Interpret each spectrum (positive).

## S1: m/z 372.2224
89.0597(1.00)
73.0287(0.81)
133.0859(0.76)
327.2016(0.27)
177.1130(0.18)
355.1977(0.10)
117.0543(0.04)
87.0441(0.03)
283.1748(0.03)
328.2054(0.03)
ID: Likely formula C15H30O9 ([M+NH4]+, ion C15H34NO9+). Likely class: Carboxylic acids and derivatives. (p = 0.99). Observed at 362 s.
Candidates for C15H30O9 [M+NH4]+, with the chance of each: O=COCCOCCOCCOCCOCCOCCOCCO (in silico) 22% | O=C(O)CCOCCOCCOCCOCCOCCOCCO 5% | something else 73%

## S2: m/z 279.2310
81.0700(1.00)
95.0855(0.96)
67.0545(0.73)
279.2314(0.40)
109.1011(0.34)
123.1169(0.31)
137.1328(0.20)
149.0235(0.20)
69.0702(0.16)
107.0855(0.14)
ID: Ion formula C18H31O2+; adduct and structure open. (p = 1.00). Observed at 358 s.

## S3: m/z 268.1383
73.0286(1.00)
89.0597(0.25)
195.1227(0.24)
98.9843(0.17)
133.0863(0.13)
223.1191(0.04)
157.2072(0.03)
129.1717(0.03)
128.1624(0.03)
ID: Likely formula C10H18O7 ([M+NH4]+, ion C10H22NO7+). Likely class: Carboxylic acids and derivatives. (p = 0.97). Observed at 387 s.
Candidates for C10H18O7 [M+NH4]+, with the chance of each: 2-[2-[2-(2-formyloxyethoxy)ethoxy]ethoxy]ethyl formate, O=COCCOCCOCCOCCOC=O 44% | O=CC(=O)OCCOCCOCCOCCO (in silico) 6% | something else 50%

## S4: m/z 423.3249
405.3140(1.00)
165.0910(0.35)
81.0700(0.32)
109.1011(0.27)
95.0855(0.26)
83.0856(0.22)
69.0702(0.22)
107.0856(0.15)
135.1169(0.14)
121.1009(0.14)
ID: Best ion formula, uncertain: C29H43O2+. Possibly formed in the source. (p = 0.73). Observed at 360 s.

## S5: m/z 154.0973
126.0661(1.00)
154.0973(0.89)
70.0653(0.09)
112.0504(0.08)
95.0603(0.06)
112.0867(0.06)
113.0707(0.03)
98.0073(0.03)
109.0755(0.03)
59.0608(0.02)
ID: Peaks explained: 126.0661 C5H8N3O+, 112.0504 C4H6N3O+, 95.0603 C5H7N2+, 70.0653 C4H8N+. Ion formula C7H12N3O+; adduct and structure open. (p = 1.00). Observed at 367 s.

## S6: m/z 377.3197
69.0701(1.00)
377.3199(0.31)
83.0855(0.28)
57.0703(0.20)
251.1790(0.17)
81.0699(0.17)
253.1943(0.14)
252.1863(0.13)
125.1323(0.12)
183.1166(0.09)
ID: Ion formula C28H41+; adduct and structure open. Likely class: Steroids and steroid derivatives. (p = 1.00). Observed at 387 s.

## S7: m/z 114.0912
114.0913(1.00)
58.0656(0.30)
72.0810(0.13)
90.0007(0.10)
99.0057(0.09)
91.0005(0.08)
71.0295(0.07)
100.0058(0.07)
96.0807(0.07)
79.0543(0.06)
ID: Ion formula C6H12NO+; adduct and structure open. (p = 0.99). Observed at 380 s.

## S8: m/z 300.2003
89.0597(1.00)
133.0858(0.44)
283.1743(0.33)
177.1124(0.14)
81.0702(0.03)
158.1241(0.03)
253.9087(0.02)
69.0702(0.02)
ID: Hexaethylene glycol, OCCOCCOCCOCCOCCOCCO; C12H26O7, [M+NH4]+. No standard was run. Likely class: Organooxygen compounds. (p = 0.94). Observed at 376 s.
Candidates for C12H26O7 [M+NH4]+, with the chance of each: Hexaethylene glycol, OCCOCCOCCOCCOCCOCCO 94% | something else 6%

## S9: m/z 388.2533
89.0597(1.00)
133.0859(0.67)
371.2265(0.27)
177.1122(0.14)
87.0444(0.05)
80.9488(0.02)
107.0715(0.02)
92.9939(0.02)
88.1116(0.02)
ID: Peaks explained: 371.2265 C16H35O9+, 177.1122 C8H17O4+, 133.0859 C6H13O3+, 89.0597 C4H9O2+, 87.0444 C4H7O2+. Octaethylene glycol, OCCOCCOCCOCCOCCOCCOCCOCCO; C16H34O9, [M+NH4]+. No standard was run. Likely class: Organooxygen compounds. (p = 0.91). Observed at 363 s.
Candidates for C16H34O9 [M+NH4]+, with the chance of each: Octaethylene glycol, OCCOCCOCCOCCOCCOCCOCCOCCO 91% | something else 9%

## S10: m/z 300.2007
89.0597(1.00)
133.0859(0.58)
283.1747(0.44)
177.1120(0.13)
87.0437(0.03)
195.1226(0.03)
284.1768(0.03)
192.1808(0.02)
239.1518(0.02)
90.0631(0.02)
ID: Fragment formulas: 133.0859 C6H13O3+, 89.0597 C4H9O2+. Hexaethylene glycol, OCCOCCOCCOCCOCCOCCO; C12H26O7, [M+NH4]+. No standard was run. (p = 0.94). Observed at 365 s.
Candidates for C12H26O7 [M+NH4]+, with the chance of each: Hexaethylene glycol, OCCOCCOCCOCCOCCOCCO 94% | something else 6%

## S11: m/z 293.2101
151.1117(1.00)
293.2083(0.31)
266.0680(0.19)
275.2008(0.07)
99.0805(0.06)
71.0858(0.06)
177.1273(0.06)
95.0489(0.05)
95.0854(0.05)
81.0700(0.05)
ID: Main product ions: 275.2008 C18H27O2+, 151.1117 C10H15O+, 99.0805 C6H11O+, 71.0858 C5H11+. Ion formula C18H29O3+; adduct and structure open. (p = 1.00). Observed at 367 s.

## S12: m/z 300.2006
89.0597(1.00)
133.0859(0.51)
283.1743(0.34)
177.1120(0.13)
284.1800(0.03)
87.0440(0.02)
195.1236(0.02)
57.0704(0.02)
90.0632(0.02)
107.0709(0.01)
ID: Hexaethylene glycol, OCCOCCOCCOCCOCCOCCO; C12H26O7, [M+NH4]+. No standard was run. (p = 0.94). Observed at 354 s.
Candidates for C12H26O7 [M+NH4]+, with the chance of each: Hexaethylene glycol, OCCOCCOCCOCCOCCOCCO 94% | something else 6%

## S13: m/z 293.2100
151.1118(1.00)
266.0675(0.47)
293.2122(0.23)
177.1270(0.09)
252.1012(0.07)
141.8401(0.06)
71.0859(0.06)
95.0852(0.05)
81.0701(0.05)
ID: Fragments: 177.1270 C12H17O+, 151.1118 C10H15O+, 95.0852 C7H11+, 71.0859 C5H11+. Ion formula C18H29O3+; adduct and structure open. (p = 0.98). Observed at 383 s.

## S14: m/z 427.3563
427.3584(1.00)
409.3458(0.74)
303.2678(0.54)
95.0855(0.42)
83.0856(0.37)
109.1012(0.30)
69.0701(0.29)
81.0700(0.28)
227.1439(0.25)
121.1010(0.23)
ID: Fragment formulas: 409.3458 C29H45O+, 303.2678 C21H35O+, 95.0855 C7H11+, 83.0856 C6H11+. Ion formula C29H47O2+; adduct and structure open. (p = 1.00). Observed at 367 s.

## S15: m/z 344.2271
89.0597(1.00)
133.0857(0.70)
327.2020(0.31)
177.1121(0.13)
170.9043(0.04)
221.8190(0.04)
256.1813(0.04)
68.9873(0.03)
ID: Peaks explained: 327.2020 C14H31O8+, 133.0857 C6H13O3+, 89.0597 C4H9O2+. heptaethylene glycol, OCCOCCOCCOCCOCCOCCOCCO; C14H30O8, [M+NH4]+. No standard was run. Likely class: Organooxygen compounds. (p = 0.95). Observed at 390 s.
Candidates for C14H30O8 [M+NH4]+, with the chance of each: heptaethylene glycol, OCCOCCOCCOCCOCCOCCOCCO 95% | something else 5%

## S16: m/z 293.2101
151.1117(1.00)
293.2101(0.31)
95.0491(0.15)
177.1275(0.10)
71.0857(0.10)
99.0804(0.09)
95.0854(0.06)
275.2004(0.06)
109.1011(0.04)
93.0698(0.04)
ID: Ion formula C18H29O3+; adduct and structure open. (p = 1.00). Observed at 345 s.

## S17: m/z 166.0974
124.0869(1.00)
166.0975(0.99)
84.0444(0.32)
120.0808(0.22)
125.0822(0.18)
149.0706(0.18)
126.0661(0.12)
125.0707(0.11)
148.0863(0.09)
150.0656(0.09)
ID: Fragments: 149.0706 C8H9N2O+, 126.0661 C5H8N3O+, 124.0869 C6H10N3+, 84.0444 C4H6NO+. Ion formula C8H12N3O+; adduct and structure open. (p = 1.00). Observed at 375 s.

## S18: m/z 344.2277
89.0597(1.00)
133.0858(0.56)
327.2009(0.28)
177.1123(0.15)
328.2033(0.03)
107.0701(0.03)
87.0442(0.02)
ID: heptaethylene glycol, OCCOCCOCCOCCOCCOCCOCCO; C14H30O8, [M+NH4]+. No standard was run. (p = 0.96). Observed at 368 s.
Candidates for C14H30O8 [M+NH4]+, with the chance of each: heptaethylene glycol, OCCOCCOCCOCCOCCOCCOCCO 96% | something else 4%

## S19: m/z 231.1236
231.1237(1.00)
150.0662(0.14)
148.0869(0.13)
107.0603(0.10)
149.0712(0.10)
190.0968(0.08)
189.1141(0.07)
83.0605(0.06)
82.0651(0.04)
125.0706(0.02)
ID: Ion formula C12H15N4O+; adduct and structure open. (p = 1.00). Observed at 361 s.

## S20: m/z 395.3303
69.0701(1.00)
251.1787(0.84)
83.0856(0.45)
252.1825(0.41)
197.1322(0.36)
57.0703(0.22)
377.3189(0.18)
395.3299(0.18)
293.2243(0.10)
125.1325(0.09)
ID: Ion formula C28H43O+; adduct and structure open. Likely class: Steroids and steroid derivatives. (p = 1.00). Observed at 377 s.

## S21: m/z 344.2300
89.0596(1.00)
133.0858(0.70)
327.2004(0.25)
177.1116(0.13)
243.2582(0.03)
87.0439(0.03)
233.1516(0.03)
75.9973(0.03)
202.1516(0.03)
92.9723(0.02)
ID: Fragments: 327.2004 C14H31O8+, 133.0858 C6H13O3+, 89.0596 C4H9O2+. heptaethylene glycol, OCCOCCOCCOCCOCCOCCOCCO; C14H30O8, [M+NH4]+. No standard was run. Likely class: Organooxygen compounds. (p = 0.95). Observed at 379 s.
Candidates for C14H30O8 [M+NH4]+, with the chance of each: heptaethylene glycol, OCCOCCOCCOCCOCCOCCOCCO 95% | something else 5%

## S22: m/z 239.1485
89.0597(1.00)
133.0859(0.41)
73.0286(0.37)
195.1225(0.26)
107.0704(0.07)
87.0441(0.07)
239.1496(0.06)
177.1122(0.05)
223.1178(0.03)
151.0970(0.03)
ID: Fragments: 133.0859 C6H13O3+, 89.0597 C4H9O2+. Ion formula C10H23O6+; adduct and structure open. (p = 1.00). Observed at 359 s.

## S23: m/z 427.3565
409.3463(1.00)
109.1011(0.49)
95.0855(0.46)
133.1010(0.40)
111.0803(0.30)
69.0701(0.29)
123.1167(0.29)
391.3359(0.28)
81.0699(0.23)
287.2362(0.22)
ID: Main product ions: 409.3463 C29H45O+, 109.1011 C8H13+, 95.0855 C7H11+. Ion formula C29H47O2+; adduct and structure open. (p = 0.99). Observed at 347 s.

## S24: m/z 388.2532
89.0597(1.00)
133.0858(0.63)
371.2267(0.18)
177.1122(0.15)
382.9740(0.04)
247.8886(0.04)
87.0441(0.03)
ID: Assigned ions: 371.2267 C16H35O9+, 133.0858 C6H13O3+, 89.0597 C4H9O2+. Octaethylene glycol, OCCOCCOCCOCCOCCOCCOCCOCCO; C16H34O9, [M+NH4]+. No standard was run. (p = 0.90). Observed at 386 s.
Candidates for C16H34O9 [M+NH4]+, with the chance of each: Octaethylene glycol, OCCOCCOCCOCCOCCOCCOCCOCCO 90% | something else 10%

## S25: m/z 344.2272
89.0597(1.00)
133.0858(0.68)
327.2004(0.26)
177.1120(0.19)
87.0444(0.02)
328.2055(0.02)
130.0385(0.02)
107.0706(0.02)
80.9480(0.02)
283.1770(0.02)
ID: heptaethylene glycol, OCCOCCOCCOCCOCCOCCOCCO; C14H30O8, [M+NH4]+. No standard was run. (p = 0.96). Observed at 357 s.
Candidates for C14H30O8 [M+NH4]+, with the chance of each: heptaethylene glycol, OCCOCCOCCOCCOCCOCCOCCO 96% | something else 4%

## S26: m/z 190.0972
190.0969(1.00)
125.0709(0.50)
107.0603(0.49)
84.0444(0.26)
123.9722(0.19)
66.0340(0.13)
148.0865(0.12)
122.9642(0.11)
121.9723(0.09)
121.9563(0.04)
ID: Peaks explained: 125.0709 C6H9N2O+, 107.0603 C6H7N2+. Likely formula C10H11N3O ([M+H]+, ion C10H12N3O+). (p = 0.92). Observed at 383 s.
Candidates for C10H11N3O [M+H]+, with the chance of each: Cc1cc(C)n2c(=O)cc(C)nc2n1 (in silico) 20% | something else 80%

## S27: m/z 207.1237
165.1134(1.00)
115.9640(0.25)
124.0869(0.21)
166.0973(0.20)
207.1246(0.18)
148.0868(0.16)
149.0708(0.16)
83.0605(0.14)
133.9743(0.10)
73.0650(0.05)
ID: Ion formula C10H15N4O+; adduct and structure open. (p = 0.95). Observed at 372 s.

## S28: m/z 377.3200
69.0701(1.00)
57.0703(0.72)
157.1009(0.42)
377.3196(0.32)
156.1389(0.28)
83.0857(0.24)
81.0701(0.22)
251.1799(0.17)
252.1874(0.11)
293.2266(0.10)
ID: Ion formula C28H41+; adduct and structure open. (p = 1.00). Observed at 376 s.

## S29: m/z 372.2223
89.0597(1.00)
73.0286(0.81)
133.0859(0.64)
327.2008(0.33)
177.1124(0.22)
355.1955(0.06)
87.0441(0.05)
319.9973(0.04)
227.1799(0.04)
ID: Fragment formulas: 133.0859 C6H13O3+, 89.0597 C4H9O2+, 73.0286 C3H5O2+. Likely formula C15H30O9 ([M+NH4]+, ion C15H34NO9+). Likely class: Carboxylic acids and derivatives. (p = 0.99). Observed at 373 s.
Candidates for C15H30O9 [M+NH4]+, with the chance of each: O=COCCOCCOCCOCCOCCOCCOCCO (in silico) 22% | O=C(O)CCOCCOCCOCCOCCOCCOCCO 5% | something else 73%

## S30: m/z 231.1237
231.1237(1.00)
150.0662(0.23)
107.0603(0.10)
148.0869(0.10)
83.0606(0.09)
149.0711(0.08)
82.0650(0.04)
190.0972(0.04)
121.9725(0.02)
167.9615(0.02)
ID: Likely formula C12H14N4O ([M+H]+, ion C12H15N4O+). (p = 0.95). Observed at 372 s.
Candidates for C12H14N4O [M+H]+, with the chance of each: Cc1cc(-n2c(C)nc(C)cc2=O)nc(C)n1 (in silico) 6% | Cc1cc(N2N=C(C3CC3)CC2=O)nc(C)n1 4% | something else 90%

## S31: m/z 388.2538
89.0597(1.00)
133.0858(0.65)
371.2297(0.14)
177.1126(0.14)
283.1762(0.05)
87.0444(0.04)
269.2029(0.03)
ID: Peaks explained: 283.1762 C12H27O7+, 177.1126 C8H17O4+, 133.0858 C6H13O3+, 89.0597 C4H9O2+, 87.0444 C4H7O2+. Octaethylene glycol, OCCOCCOCCOCCOCCOCCOCCOCCO; C16H34O9, [M+NH4]+. No standard was run. (p = 0.90). Observed at 375 s.
Candidates for C16H34O9 [M+NH4]+, with the chance of each: Octaethylene glycol, OCCOCCOCCOCCOCCOCCOCCOCCO 90% | something else 10%

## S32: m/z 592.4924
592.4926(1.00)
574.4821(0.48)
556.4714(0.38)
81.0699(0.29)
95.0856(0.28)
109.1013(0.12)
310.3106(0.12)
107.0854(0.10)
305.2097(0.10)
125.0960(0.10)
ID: Best ion formula, uncertain: C36H66NO5+. (p = 0.87). Observed at 369 s.

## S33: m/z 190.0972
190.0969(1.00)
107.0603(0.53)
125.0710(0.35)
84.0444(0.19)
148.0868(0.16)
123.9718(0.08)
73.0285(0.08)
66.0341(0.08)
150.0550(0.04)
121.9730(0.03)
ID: Likely formula C10H11N3O ([M+H]+, ion C10H12N3O+). (p = 0.91). Observed at 372 s.
Candidates for C10H11N3O [M+H]+, with the chance of each: Cc1cc(C)n2c(=O)cc(C)nc2n1 (in silico) 20% | something else 80%

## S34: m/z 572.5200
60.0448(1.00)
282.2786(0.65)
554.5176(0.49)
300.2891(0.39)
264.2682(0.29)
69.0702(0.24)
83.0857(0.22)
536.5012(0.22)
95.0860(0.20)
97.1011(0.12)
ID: Fragments: 300.2891 C18H38NO2+, 282.2786 C18H36NO+, 60.0448 C2H6NO+. Likely formula C34H69NO5 ([M+H]+, ion C34H70NO5+). (p = 0.96). Observed at 389 s.

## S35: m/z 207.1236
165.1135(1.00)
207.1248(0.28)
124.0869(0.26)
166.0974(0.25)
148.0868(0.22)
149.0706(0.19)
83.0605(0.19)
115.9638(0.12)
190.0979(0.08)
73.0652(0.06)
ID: Main product ions: 165.1135 C8H13N4+, 124.0869 C6H10N3+. Ion formula C10H15N4O+; adduct and structure open. (p = 0.95). Observed at 362 s.

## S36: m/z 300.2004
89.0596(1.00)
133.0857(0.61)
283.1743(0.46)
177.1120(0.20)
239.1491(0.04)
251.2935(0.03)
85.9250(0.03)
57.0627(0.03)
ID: Hexaethylene glycol, OCCOCCOCCOCCOCCOCCO; C12H26O7, [M+NH4]+. No standard was run. (p = 0.94). Observed at 387 s.
Candidates for C12H26O7 [M+NH4]+, with the chance of each: Hexaethylene glycol, OCCOCCOCCOCCOCCOCCO 94% | something else 6%

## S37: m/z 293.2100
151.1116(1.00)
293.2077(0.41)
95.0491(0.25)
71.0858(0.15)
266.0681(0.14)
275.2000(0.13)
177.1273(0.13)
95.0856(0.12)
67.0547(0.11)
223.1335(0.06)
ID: Ion formula C18H29O3+; adduct and structure open. (p = 1.00). Observed at 356 s.

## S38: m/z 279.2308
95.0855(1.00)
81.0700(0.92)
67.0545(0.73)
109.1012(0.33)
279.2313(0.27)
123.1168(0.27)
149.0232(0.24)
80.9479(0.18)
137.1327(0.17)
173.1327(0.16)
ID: Peaks explained: 109.1012 C8H13+, 95.0855 C7H11+, 81.0700 C6H9+, 67.0545 C5H7+. Ion formula C18H31O2+; adduct and structure open. Likely class: Fatty Acyls. (p = 1.00). Observed at 347 s.

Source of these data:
Source given for the study: environmental samples
Acquired on: Q Exactive
Preparation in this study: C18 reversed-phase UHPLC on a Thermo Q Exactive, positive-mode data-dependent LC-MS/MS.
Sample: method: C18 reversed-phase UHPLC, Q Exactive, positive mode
Data set: EMP 500 Metabolomics
